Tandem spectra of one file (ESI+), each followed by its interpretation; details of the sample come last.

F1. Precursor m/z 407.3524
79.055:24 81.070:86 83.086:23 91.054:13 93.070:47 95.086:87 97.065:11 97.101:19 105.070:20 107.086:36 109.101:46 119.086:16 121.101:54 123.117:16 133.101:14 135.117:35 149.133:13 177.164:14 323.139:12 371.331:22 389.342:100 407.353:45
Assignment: The ion is C26H47O3+. Confidence 0.99. Elutes at 11.8 min.
Peaks:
407.353: C26H47O3+ precursor
389.342: C26H45O2+ (H2O lost)
371.331: C26H43O+ (2 H2O lost)
177.164: C13H21+
149.133: C11H17+
135.117: C10H15+
133.101: C10H13+
123.117: C9H15+
121.101: C9H13+
119.086: C9H11+
109.101: C8H13+
107.086: C8H11+
105.070: C8H9+
97.101: C7H13+
97.065: C6H9O+
95.086: C7H11+
93.070: C7H9+
91.054: C7H7+
83.086: C6H11+
81.070: C6H9+
79.055: C6H7+

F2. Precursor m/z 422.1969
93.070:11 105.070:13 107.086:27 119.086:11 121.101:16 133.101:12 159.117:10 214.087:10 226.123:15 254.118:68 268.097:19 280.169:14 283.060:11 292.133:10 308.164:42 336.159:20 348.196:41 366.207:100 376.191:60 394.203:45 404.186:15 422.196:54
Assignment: The ion is C25H28NO5+. Confidence 0.92. Elutes at 11.7 min.
Peaks:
422.196: C25H28NO5+ precursor
404.186: C25H26NO4+ (H2O lost)
394.203: C24H28NO4+ (CO lost)
376.191: C24H26NO3+ (CH2O2 lost)
366.207: C23H28NO3+ (C2O2 lost)
348.196: C23H26NO2+ (C2H2O3 lost)
336.159: C21H22NO3+ (C4H6O2 lost)
308.164: C20H22NO2+
292.133: C19H18NO2+
283.060: C16H11O5+
280.169: C19H22NO+
268.097: C16H14NO3+
254.118: C16H16NO2+
226.123: C15H16NO+
214.087: C13H12NO2+
159.117: C12H15+
133.101: C10H13+
121.101: C9H13+
119.086: C9H11+
107.086: C8H11+
105.070: C8H9+
93.070: C7H9+

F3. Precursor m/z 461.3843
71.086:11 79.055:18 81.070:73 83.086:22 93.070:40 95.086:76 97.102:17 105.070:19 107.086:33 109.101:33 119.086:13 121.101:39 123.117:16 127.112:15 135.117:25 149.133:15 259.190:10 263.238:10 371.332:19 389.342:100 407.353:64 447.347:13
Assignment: C26H53O6+; most likely C26H52O6 as [M+H]+. No structure assigned. Confidence 0.92. Elutes at 11.8 min.
Peaks:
407.353: C26H47O3+ (3 H2O lost)
389.342: C26H45O2+ (H8O4 lost)
371.332: C26H43O+ (H10O5 lost)
259.190: C14H27O4+
149.133: C11H17+
135.117: C10H15+
127.112: C8H15O+
123.117: C9H15+
121.101: C9H13+
119.086: C9H11+
109.101: C8H13+
107.086: C8H11+
105.070: C8H9+
97.102: C7H13+
95.086: C7H11+
93.070: C7H9+
83.086: C6H11+
81.070: C6H9+
79.055: C6H7+
71.086: C5H11+
Structure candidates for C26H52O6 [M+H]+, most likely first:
2,16,17,21-tetrahydroxyhexacosanoic acid, CCCCCC(O)CCCC(O)C(O)CCCCCCCCCCCCCC(O)C(=O)O, p=0.11
[1,2,2,3,3-pentakis(hydroxymethyl)cycloicosyl]methanol, OCC1(CO)CCCCCCCCCCCCCCCCCC(CO)(CO)C1(CO)CO, p=0.03
something else, p=0.86

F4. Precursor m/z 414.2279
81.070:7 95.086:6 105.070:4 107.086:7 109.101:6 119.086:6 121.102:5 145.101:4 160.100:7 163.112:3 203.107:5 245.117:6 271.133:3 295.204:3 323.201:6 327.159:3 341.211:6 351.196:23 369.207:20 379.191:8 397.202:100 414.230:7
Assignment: Best ion formula, uncertain: C24H32NO5+. Confidence 0.66. Elutes at 11.9 min.
Peaks:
414.230: C24H32NO5+ precursor
397.202: C24H29O5+ (NH3 lost)
379.191: C24H27O4+ (H2O + NH3 lost)
369.207: C23H29O4+ (CH3NO lost)
351.196: C23H27O3+ (CH5NO2 lost)
341.211: C22H29O3+ (C2H3NO2 lost)
323.201: C22H27O2+ (C2H5NO3 lost)
245.117: C15H17O3+
203.107: C13H15O2+
121.102: C9H13+
119.086: C9H11+
109.101: C8H13+
107.086: C8H11+
95.086: C7H11+
81.070: C6H9+

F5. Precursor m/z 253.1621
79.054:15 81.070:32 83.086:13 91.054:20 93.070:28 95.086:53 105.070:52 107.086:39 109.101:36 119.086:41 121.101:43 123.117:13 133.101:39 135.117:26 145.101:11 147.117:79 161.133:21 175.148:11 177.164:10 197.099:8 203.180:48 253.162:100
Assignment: Best ion formula, uncertain: C15H25OS+. Confidence 0.58. Elutes at 11.6 min.
Peaks:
253.162: C15H25OS+ precursor
203.180: C15H23+ (H2OS lost)
197.099: C11H17OS+ (C4H8 lost)
177.164: C13H21+ (C2H4OS lost)
175.148: C13H19+ (C2H6OS lost)
161.133: C12H17+ (C3H8OS lost)
147.117: C11H15+
145.101: C11H13+
135.117: C10H15+
133.101: C10H13+
123.117: C9H15+
121.101: C9H13+
119.086: C9H11+
109.101: C8H13+
107.086: C8H11+
105.070: C8H9+
95.086: C7H11+
93.070: C7H9+
91.054: C7H7+
83.086: C6H11+
81.070: C6H9+
79.054: C6H7+

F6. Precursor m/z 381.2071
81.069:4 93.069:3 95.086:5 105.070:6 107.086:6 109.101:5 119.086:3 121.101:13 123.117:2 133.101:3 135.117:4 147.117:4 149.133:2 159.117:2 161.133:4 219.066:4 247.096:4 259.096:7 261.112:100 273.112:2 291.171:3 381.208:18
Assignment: Precursor ion composition C24H29O4+; no structure assigned. Elutes at 12.1 min.
Peaks:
381.208: C24H29O4+ precursor
261.112: C15H17O4+
259.096: C15H15O4+
147.117: C11H15+
121.101: C9H13+
109.101: C8H13+
107.086: C8H11+
105.070: C8H9+
95.086: C7H11+

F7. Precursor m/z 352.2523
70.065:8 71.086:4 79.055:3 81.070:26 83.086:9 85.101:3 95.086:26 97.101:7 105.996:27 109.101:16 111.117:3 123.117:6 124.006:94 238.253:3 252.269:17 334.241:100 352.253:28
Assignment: C17H38NO4S+; most likely C17H37NO4S as [M+H]+. No structure assigned. Class: Organic sulfonic acids and derivatives. Confidence 0.99. Elutes at 11.6 min.
Peaks:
352.253: C17H38NO4S+ precursor
334.241: C17H36NO3S+ (H2O lost)
252.269: C17H34N+ (H4O4S lost)
124.006: C2H6NO3S+
123.117: C9H15+
109.101: C8H13+
105.996: C2H4NO2S+
97.101: C7H13+
95.086: C7H11+
83.086: C6H11+
81.070: C6H9+
70.065: C4H8N+
Structure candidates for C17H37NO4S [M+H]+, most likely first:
Capnine, CC(C)CCCCCCCCCCCC(O)C(N)CS(=O)(=O)O, p=0.30
CCCCCCCCCCCCCCC(O)C(N)CS(=O)(=O)O (in silico), p=0.08
something else, p=0.62

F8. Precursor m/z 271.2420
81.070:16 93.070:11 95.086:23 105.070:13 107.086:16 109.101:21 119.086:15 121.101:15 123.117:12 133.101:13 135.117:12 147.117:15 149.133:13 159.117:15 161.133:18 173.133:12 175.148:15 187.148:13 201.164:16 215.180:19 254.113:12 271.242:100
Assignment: The ion is C20H31+. Confidence 1.00. Elutes at 12.2 min.
Peaks:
271.242: C20H31+ precursor
215.180: C16H23+ (C4H8 lost)
201.164: C15H21+ (C5H10 lost)
187.148: C14H19+ (C6H12 lost)
175.148: C13H19+ (C7H12 lost)
173.133: C13H17+ (C7H14 lost)
161.133: C12H17+
159.117: C12H15+
149.133: C11H17+
147.117: C11H15+
135.117: C10H15+
133.101: C10H13+
123.117: C9H15+
121.101: C9H13+
119.086: C9H11+
109.101: C8H13+
107.086: C8H11+
105.070: C8H9+
95.086: C7H11+
93.070: C7H9+
81.070: C6H9+

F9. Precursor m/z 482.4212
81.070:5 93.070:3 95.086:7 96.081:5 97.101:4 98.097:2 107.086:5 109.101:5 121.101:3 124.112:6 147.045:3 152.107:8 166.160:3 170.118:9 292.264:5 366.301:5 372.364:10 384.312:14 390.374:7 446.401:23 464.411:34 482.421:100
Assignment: The ion is C29H56NO4+. Confidence 0.99. Elutes at 11.3 min.
Peaks:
482.421: C29H56NO4+ precursor
464.411: C29H54NO3+ (H2O lost)
446.401: C29H52NO2+ (2 H2O lost)
390.374: C26H48NO+ (C3H8O3 lost)
384.312: C22H42NO4+ (C7H14 lost)
372.364: C26H46N+
366.301: C22H40NO3+
292.264: C19H34NO+
170.118: C9H16NO2+
166.160: C11H20N+
152.107: C9H14NO+
147.045: C9H7O2+
124.112: C8H14N+
121.101: C9H13+
109.101: C8H13+
107.086: C8H11+
98.097: C6H12N+
97.101: C7H13+
96.081: C6H10N+
95.086: C7H11+
93.070: C7H9+
81.070: C6H9+

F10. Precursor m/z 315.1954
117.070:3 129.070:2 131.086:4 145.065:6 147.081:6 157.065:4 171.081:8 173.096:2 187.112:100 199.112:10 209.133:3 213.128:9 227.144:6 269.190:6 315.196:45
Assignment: [M+H]+ of 1,4a-dimethyl-9-oxo-7-propan-2-yl-3,4,10,10a-tetrahydro-2H-phenanthrene-1-carboxylic acid (C20H26O3); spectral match. CC(C)c1ccc2c(c1)C(=O)CC1C(C)(C(=O)O)CCCC21C. Class: Prenol lipids. Elutes at 12.1 min.
Peaks:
315.196: C20H27O3+ precursor
269.190: C19H25O+ (CH2O2 lost)
227.144: C16H19O+ (C4H8O2 lost)
213.128: C15H17O+
209.133: C16H17+
199.112: C14H15O+
187.112: C13H15O+
173.096: C12H13O+
171.081: C12H11O+
157.065: C11H9O+
147.081: C10H11O+
145.065: C10H9O+
131.086: C10H11+
129.070: C10H9+
117.070: C9H9+

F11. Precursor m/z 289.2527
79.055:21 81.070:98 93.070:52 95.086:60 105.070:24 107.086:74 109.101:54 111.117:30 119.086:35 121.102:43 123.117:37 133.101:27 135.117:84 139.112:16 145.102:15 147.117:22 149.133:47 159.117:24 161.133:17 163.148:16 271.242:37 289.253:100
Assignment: The ion is C20H33O+. Confidence 1.00. Elutes at 11.4 min.
Peaks:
289.253: C20H33O+ precursor
271.242: C20H31+ (H2O lost)
163.148: C12H19+
161.133: C12H17+
159.117: C12H15+
149.133: C11H17+
147.117: C11H15+
145.102: C11H13+
139.112: C9H15O+
135.117: C10H15+
133.101: C10H13+
123.117: C9H15+
121.102: C9H13+
119.086: C9H11+
111.117: C8H15+
109.101: C8H13+
107.086: C8H11+
105.070: C8H9+
95.086: C7H11+
93.070: C7H9+
81.070: C6H9+
79.055: C6H7+

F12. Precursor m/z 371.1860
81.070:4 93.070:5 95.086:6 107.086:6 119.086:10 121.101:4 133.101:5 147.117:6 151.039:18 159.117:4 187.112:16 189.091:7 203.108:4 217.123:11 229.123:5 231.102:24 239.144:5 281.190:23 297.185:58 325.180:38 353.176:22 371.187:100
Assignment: Best ion formula, uncertain: C22H27O5+. Confidence 0.74. Elutes at 12.1 min.
Peaks:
371.187: C22H27O5+ precursor
353.176: C22H25O4+ (H2O lost)
325.180: C21H25O3+ (CH2O2 lost)
297.185: C20H25O2+ (C2H2O3 lost)
281.190: C20H25O+ (C2H2O4 lost)
239.144: C17H19O+
231.102: C14H15O3+
229.123: C15H17O2+
217.123: C14H17O2+
203.108: C13H15O2+
189.091: C12H13O2+
187.112: C13H15O+
159.117: C12H15+
151.039: C8H7O3+
147.117: C11H15+
133.101: C10H13+
121.101: C9H13+
119.086: C9H11+
107.086: C8H11+
95.086: C7H11+
93.070: C7H9+
81.070: C6H9+

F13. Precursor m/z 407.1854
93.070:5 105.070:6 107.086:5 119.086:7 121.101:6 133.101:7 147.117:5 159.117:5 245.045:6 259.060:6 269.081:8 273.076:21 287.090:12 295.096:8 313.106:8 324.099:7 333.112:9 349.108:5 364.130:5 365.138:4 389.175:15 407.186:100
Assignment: The ion is C25H27O5+. Confidence 0.99. Elutes at 12.3 min.
Peaks:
407.186: C25H27O5+ precursor
389.175: C25H25O4+ (H2O lost)
365.138: C22H21O5+ (C3H6 lost)
364.130: C22H20O5+•
349.108: C21H17O5+ (C4H10 lost)
333.112: C21H17O4+ (C4H10O lost)
324.099: C19H16O5+•
313.106: C18H17O5+ (C7H10 lost)
295.096: C18H15O4+
273.076: C15H13O5+
269.081: C16H13O4+
259.060: C14H11O5+
245.045: C13H9O5+
159.117: C12H15+
147.117: C11H15+
133.101: C10H13+
121.101: C9H13+
119.086: C9H11+
107.086: C8H11+
105.070: C8H9+
93.070: C7H9+

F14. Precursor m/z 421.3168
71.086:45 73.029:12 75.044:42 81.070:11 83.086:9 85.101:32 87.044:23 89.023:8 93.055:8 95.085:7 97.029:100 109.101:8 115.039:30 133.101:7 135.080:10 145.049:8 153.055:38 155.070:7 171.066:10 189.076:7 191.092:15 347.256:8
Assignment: C22H45O7+; most likely C22H44O7 as [M+H]+. No structure assigned. Confidence 0.92. Elutes at 11.7 min.
Peaks:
191.092: C8H15O5+
189.076: C8H13O5+
171.066: C8H11O4+
155.070: C8H11O3+
153.055: C8H9O3+
145.049: C6H9O4+
135.080: C9H11O+
133.101: C10H13+
115.039: C5H7O3+
109.101: C8H13+
97.029: C5H5O2+
95.085: C7H11+
93.055: C3H9O3+
89.023: C3H5O3+
87.044: C4H7O2+
85.101: C6H13+
83.086: C6H11+
81.070: C6H9+
75.044: C3H7O2+
73.029: C3H5O2+
71.086: C5H11+
Structure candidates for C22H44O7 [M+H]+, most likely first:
CCCCCCCCCCCCCCOCC(O)COC1C(O)C(O)C(O)C1O (in silico), p=0.14
something else, p=0.86

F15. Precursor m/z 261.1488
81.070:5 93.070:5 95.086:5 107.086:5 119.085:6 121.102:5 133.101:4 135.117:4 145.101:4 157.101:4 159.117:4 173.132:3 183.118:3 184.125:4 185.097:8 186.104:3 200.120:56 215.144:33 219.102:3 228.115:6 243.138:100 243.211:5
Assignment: C16H21O3+; most likely C16H20O3 as [M+H]+. No structure assigned. Confidence 0.93. Elutes at 11.4 min.
Peaks:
243.138: C16H19O2+ (H2O lost)
215.144: C15H19O+ (CH2O2 lost)
200.120: C14H16O+•
185.097: C13H13O+ (C3H8O2 lost)
157.101: C12H13+
135.117: C10H15+
121.102: C9H13+
119.085: C9H11+
107.086: C8H11+
95.086: C7H11+
93.070: C7H9+
81.070: C6H9+
Structure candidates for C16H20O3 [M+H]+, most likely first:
Lacinilene C 7-methyl ether, COc1cc2c(cc1C)C(C(C)C)=CC(=O)C2(C)O, p=0.28
COc1c(C)cc(C(=CC(=O)O)C2CC2)c(C)c1C, p=0.07
something else, p=0.65

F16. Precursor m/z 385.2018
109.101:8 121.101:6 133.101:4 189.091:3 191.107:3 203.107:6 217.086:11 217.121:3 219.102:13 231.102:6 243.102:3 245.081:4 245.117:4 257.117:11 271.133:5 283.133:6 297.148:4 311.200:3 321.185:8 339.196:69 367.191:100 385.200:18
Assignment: Best ion formula, uncertain: C23H29O5+. Confidence 0.77. Elutes at 11.6 min.
Peaks:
385.200: C23H29O5+ precursor
367.191: C23H27O4+ (H2O lost)
339.196: C22H27O3+ (CH2O2 lost)
321.185: C22H25O2+ (CH2O2 + H2O lost)
297.148: C19H21O3+ (C4H8O2 lost)
283.133: C18H19O3+
271.133: C17H19O3+
257.117: C16H17O3+
245.117: C15H17O3+
231.102: C14H15O3+
219.102: C13H15O3+
217.086: C13H13O3+
203.107: C13H15O2+
121.101: C9H13+
109.101: C8H13+

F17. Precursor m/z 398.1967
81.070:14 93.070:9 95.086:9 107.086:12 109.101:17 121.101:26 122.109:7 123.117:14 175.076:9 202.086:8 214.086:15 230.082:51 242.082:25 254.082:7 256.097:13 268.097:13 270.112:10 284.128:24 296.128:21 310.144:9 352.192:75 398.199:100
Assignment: Best ion formula, uncertain: C23H28NO5+. Confidence 0.69. Elutes at 12.0 min.
Peaks:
398.199: C23H28NO5+ precursor
352.192: C22H26NO3+ (CH2O2 lost)
310.144: C19H20NO3+ (C4H8O2 lost)
296.128: C18H18NO3+
284.128: C17H18NO3+
270.112: C16H16NO3+
268.097: C16H14NO3+
256.097: C15H14NO3+
254.082: C15H12NO3+
242.082: C14H12NO3+
230.082: C13H12NO3+
214.086: C13H12NO2+
202.086: C12H12NO2+
175.076: C11H11O2+
123.117: C9H15+
121.101: C9H13+
109.101: C8H13+
107.086: C8H11+
95.086: C7H11+
93.070: C7H9+
81.070: C6H9+

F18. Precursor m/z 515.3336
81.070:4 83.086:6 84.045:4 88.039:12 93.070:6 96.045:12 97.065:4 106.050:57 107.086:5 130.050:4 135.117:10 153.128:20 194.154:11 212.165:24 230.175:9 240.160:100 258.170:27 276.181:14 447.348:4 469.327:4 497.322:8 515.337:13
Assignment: The ion is C26H47N2O8+. Class: Macrolides and analogues. Confidence 1.00. Elutes at 11.9 min.
Peaks:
515.337: C26H47N2O8+ precursor
497.322: C26H45N2O7+ (H2O lost)
469.327: C25H45N2O6+ (CH2O2 lost)
276.181: C13H26NO5+
258.170: C13H24NO4+
240.160: C13H22NO3+
230.175: C12H24NO3+
212.165: C12H22NO2+
194.154: C12H20NO+
153.128: C10H17O+
135.117: C10H15+
130.050: C5H8NO3+
107.086: C8H11+
106.050: C3H8NO3+
97.065: C6H9O+
96.045: C5H6NO+
93.070: C7H9+
88.039: C3H6NO2+
84.045: C4H6NO+
83.086: C6H11+
81.070: C6H9+

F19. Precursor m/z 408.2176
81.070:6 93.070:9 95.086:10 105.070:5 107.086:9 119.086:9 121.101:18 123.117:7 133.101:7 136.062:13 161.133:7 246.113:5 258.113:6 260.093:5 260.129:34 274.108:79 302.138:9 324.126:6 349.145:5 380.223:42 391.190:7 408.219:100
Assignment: C25H30NO4+; most likely C25H29NO4 as [M+H]+. No structure assigned. Confidence 0.73. Elutes at 12.1 min.
Peaks:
408.219: C25H30NO4+ precursor
391.190: C25H27O4+ (NH3 lost)
380.223: C24H30NO3+ (CO lost)
349.145: C22H21O4+ (C3H9N lost)
302.138: C17H20NO4+
274.108: C15H16NO4+
260.129: C15H18NO3+
260.093: C14H14NO4+
258.113: C15H16NO3+
246.113: C14H16NO3+
161.133: C12H17+
133.101: C10H13+
123.117: C9H15+
121.101: C9H13+
119.086: C9H11+
107.086: C8H11+
105.070: C8H9+
95.086: C7H11+
93.070: C7H9+
81.070: C6H9+

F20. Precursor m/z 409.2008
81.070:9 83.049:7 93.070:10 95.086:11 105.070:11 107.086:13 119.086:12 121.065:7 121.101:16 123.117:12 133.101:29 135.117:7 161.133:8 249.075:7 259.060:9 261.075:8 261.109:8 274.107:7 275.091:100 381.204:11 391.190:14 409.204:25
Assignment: The ion is C25H29O5+. Confidence 0.98. Elutes at 12.1 min.
Peaks:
409.204: C25H29O5+ precursor
391.190: C25H27O4+ (H2O lost)
275.091: C15H15O5+
259.060: C14H11O5+
161.133: C12H17+
135.117: C10H15+
133.101: C10H13+
123.117: C9H15+
121.101: C9H13+
121.065: C8H9O+
119.086: C9H11+
107.086: C8H11+
105.070: C8H9+
95.086: C7H11+
93.070: C7H9+
83.049: C5H7O+
81.070: C6H9+

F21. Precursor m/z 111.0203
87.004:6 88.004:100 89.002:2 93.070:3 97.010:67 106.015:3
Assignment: No confident match or formula. Elutes at 12.2 min.

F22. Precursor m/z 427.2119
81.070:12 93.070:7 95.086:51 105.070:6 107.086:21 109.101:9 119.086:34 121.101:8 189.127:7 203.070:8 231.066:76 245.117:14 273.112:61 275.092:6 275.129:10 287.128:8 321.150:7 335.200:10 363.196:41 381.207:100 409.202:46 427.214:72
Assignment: The ion is C25H31O6+. Confidence 0.99. Elutes at 12.2 min.
Peaks:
427.214: C25H31O6+ precursor
409.202: C25H29O5+ (H2O lost)
381.207: C24H29O4+ (CH2O2 lost)
363.196: C24H27O3+ (CH2O2 + H2O lost)
335.200: C23H27O2+ (C2H4O4 lost)
321.150: C21H21O3+
287.128: C17H19O4+
275.129: C16H19O4+
275.092: C15H15O5+
273.112: C16H17O4+
245.117: C15H17O3+
231.066: C13H11O4+
203.070: C12H11O3+
189.127: C13H17O+
121.101: C9H13+
119.086: C9H11+
109.101: C8H13+
107.086: C8H11+
105.070: C8H9+
95.086: C7H11+
93.070: C7H9+
81.070: C6H9+

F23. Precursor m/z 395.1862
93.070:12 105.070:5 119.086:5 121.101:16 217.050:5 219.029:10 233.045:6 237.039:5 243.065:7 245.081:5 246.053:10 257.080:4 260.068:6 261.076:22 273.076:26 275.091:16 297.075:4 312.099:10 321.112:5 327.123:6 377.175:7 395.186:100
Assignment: Formula only (level 4): ion C24H27O5+; adduct uncertain. Elutes at 11.9 min.
Peaks:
395.186: C24H27O5+ precursor
377.175: C24H25O4+ (H2O lost)
327.123: C19H19O5+ (C5H8 lost)
321.112: C20H17O4+ (C4H10O lost)
312.099: C18H16O5+•
297.075: C17H13O5+ (C7H14 lost)
275.091: C15H15O5+
273.076: C15H13O5+
261.076: C14H13O5+
260.068: C14H12O5+•
257.080: C15H13O4+
246.053: C13H10O5+•
245.081: C14H13O4+
243.065: C14H11O4+
233.045: C12H9O5+
219.029: C11H7O5+
217.050: C12H9O4+
121.101: C9H13+
119.086: C9H11+
105.070: C8H9+
93.070: C7H9+

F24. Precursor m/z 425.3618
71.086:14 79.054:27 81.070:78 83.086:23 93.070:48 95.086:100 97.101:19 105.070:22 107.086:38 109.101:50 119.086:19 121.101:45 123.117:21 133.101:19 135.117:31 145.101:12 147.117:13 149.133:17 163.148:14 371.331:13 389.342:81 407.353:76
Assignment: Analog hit: 11-deoxy Prostaglandin F1-beta | CCCCCC(O)C=CC1CCC(O)C1CCCCCCC(=O)O | [M+H]+ | delta +84.0939 | +C6H12. Formula C26H48O4, [M+H]+. The scaffold is a hypothesis. Elutes at 11.8 min.
Peaks:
389.342: C26H45O2+ (2 H2O lost)
371.331: C26H43O+ (3 H2O lost)
163.148: C12H19+
149.133: C11H17+
147.117: C11H15+
135.117: C10H15+
133.101: C10H13+
123.117: C9H15+
121.101: C9H13+
119.086: C9H11+
109.101: C8H13+
107.086: C8H11+
105.070: C8H9+
97.101: C7H13+
95.086: C7H11+
93.070: C7H9+
83.086: C6H11+
81.070: C6H9+
79.054: C6H7+

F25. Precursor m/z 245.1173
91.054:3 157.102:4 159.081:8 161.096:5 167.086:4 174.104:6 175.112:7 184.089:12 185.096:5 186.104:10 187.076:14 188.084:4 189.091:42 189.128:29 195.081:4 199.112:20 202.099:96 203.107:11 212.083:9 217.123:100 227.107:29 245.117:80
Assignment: The ion is C15H17O3+. Confidence 1.00. Elutes at 11.6 min.
Peaks:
245.117: C15H17O3+ precursor
227.107: C15H15O2+ (H2O lost)
217.123: C14H17O2+ (CO lost)
203.107: C13H15O2+ (C2H2O lost)
202.099: C13H14O2+•
199.112: C14H15O+ (CH2O2 lost)
189.128: C13H17O+ (C2O2 lost)
189.091: C12H13O2+ (C3H4O lost)
187.076: C12H11O2+ (C3H6O lost)
185.096: C13H13O+ (C2H4O2 lost)
184.089: C13H12O+•
175.112: C12H15O+ (C3H2O2 lost)
167.086: C13H11+ (C2H6O3 lost)
161.096: C11H13O+ (C4H4O2 lost)
159.081: C11H11O+ (C4H6O2 lost)

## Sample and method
Acquired on: Q Exactive
This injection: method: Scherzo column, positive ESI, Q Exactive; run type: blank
Data set: Tomato Endophyte Positive Mode
